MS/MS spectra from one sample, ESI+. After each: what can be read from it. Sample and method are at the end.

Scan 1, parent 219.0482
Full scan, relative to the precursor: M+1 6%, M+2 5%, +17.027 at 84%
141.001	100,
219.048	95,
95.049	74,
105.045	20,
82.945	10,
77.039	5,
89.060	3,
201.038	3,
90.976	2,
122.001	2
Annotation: Composition C12H11O2S+; not identified further. Retention time: 63 s. Energy setting: 30.
Assigned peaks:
77.039 = C6H5+ (C6H6O2S lost)
95.049 = C6H7O+ (C6H4OS lost)
141.001 = C6H5O2S+ (C6H6 lost)
219.048 = C12H11O2S+ (precursor)

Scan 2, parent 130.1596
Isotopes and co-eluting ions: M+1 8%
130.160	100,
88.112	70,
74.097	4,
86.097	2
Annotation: Composition C8H20N+; not identified further. Class: Organonitrogen compounds. Retention time: 71 s. Energy setting: 30.
Assigned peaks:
74.097 = C4H12N+ (C4H8 lost)
88.112 = C5H14N+ (C3H6 lost)
130.160 = C8H20N+ (precursor)

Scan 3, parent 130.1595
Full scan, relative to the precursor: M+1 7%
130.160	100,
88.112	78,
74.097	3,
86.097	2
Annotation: Composition C8H20N+; not identified further. Class: Organonitrogen compounds. Retention time: 64 s. Energy setting: 30.
Assigned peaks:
88.112 = C5H14N+ (C3H6 lost)
130.160 = C8H20N+ (precursor)

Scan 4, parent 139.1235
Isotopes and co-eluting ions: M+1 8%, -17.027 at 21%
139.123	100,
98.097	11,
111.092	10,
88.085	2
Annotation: Composition C8H15N2+; not identified further. Retention time: 67 s. Energy setting: 30.
Assigned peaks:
98.097 = C6H12N+ (C2H3N lost)
111.092 = C6H11N2+ (C2H4 lost)
139.123 = C8H15N2+ (precursor)

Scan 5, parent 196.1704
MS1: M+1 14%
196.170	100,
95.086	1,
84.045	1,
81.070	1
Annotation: Composition C12H22NO+; not identified further. Retention time: 70 s. Energy setting: 30.
Assigned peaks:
81.070 = C6H9+ (C6H13NO lost)
84.045 = C4H6NO+ (C8H16 lost)
95.086 = C7H11+ (C5H11NO lost)
196.170 = C12H22NO+ (precursor)

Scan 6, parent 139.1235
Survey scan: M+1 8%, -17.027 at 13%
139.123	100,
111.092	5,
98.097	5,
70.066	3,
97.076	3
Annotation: Composition C8H15N2+; not identified further. Retention time: 72 s. Energy setting: 30.
Assigned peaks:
70.066 = C4H8N+ (C4H7N lost)
97.076 = C5H9N2+ (C3H6 lost)
98.097 = C6H12N+ (C2H3N lost)
111.092 = C6H11N2+ (C2H4 lost)
139.123 = C8H15N2+ (precursor)

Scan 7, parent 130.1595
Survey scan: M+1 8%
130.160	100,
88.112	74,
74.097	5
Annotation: Composition C8H20N+; not identified further. Retention time: 69 s. Energy setting: 30.
Assigned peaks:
74.097 = C4H12N+ (C4H8 lost)
88.112 = C5H14N+ (C3H6 lost)
130.160 = C8H20N+ (precursor)

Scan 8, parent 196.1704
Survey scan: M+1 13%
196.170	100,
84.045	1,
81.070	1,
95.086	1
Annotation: Composition C12H22NO+; not identified further. Retention time: 65 s. Energy setting: 30.
Assigned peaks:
81.070 = C6H9+ (C6H13NO lost)
84.045 = C4H6NO+ (C8H16 lost)
95.086 = C7H11+ (C5H11NO lost)
196.170 = C12H22NO+ (precursor)

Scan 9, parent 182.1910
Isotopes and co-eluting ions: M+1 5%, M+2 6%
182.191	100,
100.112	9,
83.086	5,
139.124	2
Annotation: Composition C12H24N+; not identified further. Retention time: 72 s. Energy setting: 30.
Assigned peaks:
83.086 = C6H11+ (C6H13N lost)
100.112 = C6H14N+ (C6H10 lost)
182.191 = C12H24N+ (precursor)

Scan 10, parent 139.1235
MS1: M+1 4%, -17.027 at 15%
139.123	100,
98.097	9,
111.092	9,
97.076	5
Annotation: Composition C8H15N2+; not identified further. Retention time: 64 s. Energy setting: 30.
Assigned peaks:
97.076 = C5H9N2+ (C3H6 lost)
98.097 = C6H12N+ (C2H3N lost)
111.092 = C6H11N2+ (C2H4 lost)
139.123 = C8H15N2+ (precursor)

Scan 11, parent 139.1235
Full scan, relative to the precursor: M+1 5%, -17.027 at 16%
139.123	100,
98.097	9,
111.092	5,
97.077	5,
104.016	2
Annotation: Composition C8H15N2+; not identified further. Retention time: 70 s. Energy setting: 30.
Assigned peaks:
97.077 = C5H9N2+ (C3H6 lost)
98.097 = C6H12N+ (C2H3N lost)
111.092 = C6H11N2+ (C2H4 lost)
139.123 = C8H15N2+ (precursor)

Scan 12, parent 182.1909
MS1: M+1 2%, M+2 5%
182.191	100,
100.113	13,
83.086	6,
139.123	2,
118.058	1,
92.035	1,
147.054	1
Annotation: Composition C12H24N+; not identified further. Retention time: 64 s. Energy setting: 30.
Assigned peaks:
83.086 = C6H11+ (C6H13N lost)
100.113 = C6H14N+ (C6H10 lost)
182.191 = C12H24N+ (precursor)

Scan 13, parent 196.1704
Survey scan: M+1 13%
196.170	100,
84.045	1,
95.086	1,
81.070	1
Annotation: Composition C12H22NO+; not identified further. Retention time: 63 s. Energy setting: 30.
Assigned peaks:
81.070 = C6H9+ (C6H13NO lost)
84.045 = C4H6NO+ (C8H16 lost)
95.086 = C7H11+ (C5H11NO lost)
196.170 = C12H22NO+ (precursor)

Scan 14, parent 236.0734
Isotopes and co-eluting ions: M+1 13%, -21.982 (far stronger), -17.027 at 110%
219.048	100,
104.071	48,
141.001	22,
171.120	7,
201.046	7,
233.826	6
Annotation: No confident match or formula. Retention time: 73 s. Energy setting: 30.

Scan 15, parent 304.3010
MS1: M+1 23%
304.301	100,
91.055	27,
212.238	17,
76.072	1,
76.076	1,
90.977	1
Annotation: Composition C21H38N+; not identified further. Retention time: 65 s. Energy setting: 30.
Assigned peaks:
91.055 = C7H7+
212.238 = C14H30N+ (C7H8 lost)
304.301 = C21H38N+ (precursor)

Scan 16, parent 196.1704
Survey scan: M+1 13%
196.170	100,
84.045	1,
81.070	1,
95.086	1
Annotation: Composition C12H22NO+; not identified further. Retention time: 72 s. Energy setting: 30.
Assigned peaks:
81.070 = C6H9+ (C6H13NO lost)
84.045 = C4H6NO+ (C8H16 lost)
95.086 = C7H11+ (C5H11NO lost)
196.170 = C12H22NO+ (precursor)

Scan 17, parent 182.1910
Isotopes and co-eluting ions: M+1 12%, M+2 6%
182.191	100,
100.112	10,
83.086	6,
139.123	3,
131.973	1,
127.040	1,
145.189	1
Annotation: Composition C12H24N+; not identified further. Retention time: 74 s. Energy setting: 30.
Assigned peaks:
83.086 = C6H11+ (C6H13N lost)
100.112 = C6H14N+ (C6H10 lost)
182.191 = C12H24N+ (precursor)

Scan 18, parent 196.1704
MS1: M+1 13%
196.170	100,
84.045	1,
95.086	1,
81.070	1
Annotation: Composition C12H22NO+; not identified further. Retention time: 67 s. Energy setting: 30.
Assigned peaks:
81.070 = C6H9+ (C6H13NO lost)
84.045 = C4H6NO+ (C8H16 lost)
95.086 = C7H11+ (C5H11NO lost)
196.170 = C12H22NO+ (precursor)

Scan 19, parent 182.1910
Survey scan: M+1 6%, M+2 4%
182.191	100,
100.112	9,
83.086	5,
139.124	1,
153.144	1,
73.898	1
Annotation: Composition C12H24N+; not identified further. Retention time: 66 s. Energy setting: 30.
Assigned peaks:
83.086 = C6H11+ (C6H13N lost)
100.112 = C6H14N+ (C6H10 lost)
182.191 = C12H24N+ (precursor)

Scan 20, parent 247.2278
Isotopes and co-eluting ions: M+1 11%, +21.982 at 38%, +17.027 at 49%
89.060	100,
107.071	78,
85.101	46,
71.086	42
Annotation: Composition C14H31O3+; not identified further. Class: Organooxygen compounds. Retention time: 74 s. Energy setting: 30.
Assigned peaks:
71.086 = C5H11+ (C9H20O3 lost)
85.101 = C6H13+ (C8H18O3 lost)
107.071 = C4H11O3+ (C10H20 lost)

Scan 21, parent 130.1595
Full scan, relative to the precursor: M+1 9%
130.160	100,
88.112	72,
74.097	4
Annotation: Composition C8H20N+; not identified further. Class: Organonitrogen compounds. Retention time: 74 s. Energy setting: 30.
Assigned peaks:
74.097 = C4H12N+ (C4H8 lost)
88.112 = C5H14N+ (C3H6 lost)
130.160 = C8H20N+ (precursor)

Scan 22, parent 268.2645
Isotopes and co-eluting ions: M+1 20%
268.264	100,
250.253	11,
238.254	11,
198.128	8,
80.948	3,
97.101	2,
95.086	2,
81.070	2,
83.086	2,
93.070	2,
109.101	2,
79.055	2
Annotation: Composition C17H34NO+; not identified further. Retention time: 68 s. Energy setting: 30.
Assigned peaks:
79.055 = C6H7+ (C11H27NO lost)
81.070 = C6H9+ (C11H25NO lost)
83.086 = C6H11+ (C11H23NO lost)
93.070 = C7H9+ (C10H25NO lost)
95.086 = C7H11+ (C10H23NO lost)
97.101 = C7H13+ (C10H21NO lost)
109.101 = C8H13+ (C9H21NO lost)
238.254 = C16H32N+ (CH2O lost)
250.253 = C17H32N+ (H2O lost)
268.264 = C17H34NO+ (precursor)

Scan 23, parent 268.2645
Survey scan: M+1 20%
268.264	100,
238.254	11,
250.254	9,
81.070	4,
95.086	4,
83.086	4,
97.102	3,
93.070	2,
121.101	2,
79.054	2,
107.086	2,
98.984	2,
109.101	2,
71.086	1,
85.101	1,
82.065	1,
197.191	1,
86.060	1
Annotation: Composition C17H34NO+; not identified further. Retention time: 62 s. Energy setting: 30.
Assigned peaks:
71.086 = C5H11+ (C12H23NO lost)
79.054 = C6H7+ (C11H27NO lost)
81.070 = C6H9+ (C11H25NO lost)
82.065 = C5H8N+ (C12H26O lost)
83.086 = C6H11+ (C11H23NO lost)
85.101 = C6H13+ (C11H21NO lost)
86.060 = C4H8NO+ (C13H26 lost)
93.070 = C7H9+ (C10H25NO lost)
95.086 = C7H11+ (C10H23NO lost)
97.102 = C7H13+ (C10H21NO lost)
107.086 = C8H11+ (C9H23NO lost)
109.101 = C8H13+ (C9H21NO lost)
121.101 = C9H13+ (C8H21NO lost)
197.191 = C13H25O+ (C4H9N lost)
238.254 = C16H32N+ (CH2O lost)
250.254 = C17H32N+ (H2O lost)
268.264 = C17H34NO+ (precursor)

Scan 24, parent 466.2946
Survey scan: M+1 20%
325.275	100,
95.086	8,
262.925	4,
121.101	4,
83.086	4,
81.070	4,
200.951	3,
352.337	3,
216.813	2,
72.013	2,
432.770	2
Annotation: [M+H]+ of LPE 17:1, C22H44NO7P (rule-based lipid annotation). Retention time: 71 s. Energy setting: 30.
Assigned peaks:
95.086 = C7H11+
325.275 = C20H37O3+ (C2H8NO4P lost)

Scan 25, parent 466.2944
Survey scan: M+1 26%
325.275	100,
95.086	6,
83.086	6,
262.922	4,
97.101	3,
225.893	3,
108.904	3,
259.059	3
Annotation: Lipid: LPE 17:1 (C22H44NO7P, [M+H]+). Double-bond position and branching are not determined. Retention time: 73 s. Energy setting: 30.
Assigned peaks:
83.086 = C6H11+
95.086 = C7H11+
325.275 = C20H37O3+ (C2H8NO4P lost)

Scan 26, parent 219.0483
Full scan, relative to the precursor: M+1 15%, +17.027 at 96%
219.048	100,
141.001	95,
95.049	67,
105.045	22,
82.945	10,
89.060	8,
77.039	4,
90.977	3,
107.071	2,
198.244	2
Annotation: Composition C12H11O2S+; not identified further. Retention time: 74 s. Energy setting: 30.
Assigned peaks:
95.049 = C6H7O+ (C6H4OS lost)
141.001 = C6H5O2S+ (C6H6 lost)
219.048 = C12H11O2S+ (precursor)

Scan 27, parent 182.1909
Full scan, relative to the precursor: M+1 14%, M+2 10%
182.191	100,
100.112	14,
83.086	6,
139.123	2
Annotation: Composition C12H24N+; not identified further. Retention time: 69 s. Energy setting: 30.
Assigned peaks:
83.086 = C6H11+ (C6H13N lost)
100.112 = C6H14N+ (C6H10 lost)
182.191 = C12H24N+ (precursor)

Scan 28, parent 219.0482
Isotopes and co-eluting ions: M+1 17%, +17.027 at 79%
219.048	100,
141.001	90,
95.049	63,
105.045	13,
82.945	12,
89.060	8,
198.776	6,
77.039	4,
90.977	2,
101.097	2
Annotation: Composition C12H11O2S+; not identified further. Retention time: 69 s. Energy setting: 30.
Assigned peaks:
95.049 = C6H7O+ (C6H4OS lost)
141.001 = C6H5O2S+ (C6H6 lost)
219.048 = C12H11O2S+ (precursor)

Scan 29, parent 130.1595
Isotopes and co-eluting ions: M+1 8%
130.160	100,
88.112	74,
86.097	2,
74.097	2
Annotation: Composition C8H20N+; not identified further. Retention time: 66 s. Energy setting: 30.
Assigned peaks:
88.112 = C5H14N+ (C3H6 lost)
130.160 = C8H20N+ (precursor)

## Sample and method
Organism: Homo sapiens
Acquired on: Thermo Q Exactive Plus Orbitrap
Method: CSH, positive mode
Material: jejunum lumen supernatant
Time: time point 1
Sample metadata: factor: Time point 1
Study: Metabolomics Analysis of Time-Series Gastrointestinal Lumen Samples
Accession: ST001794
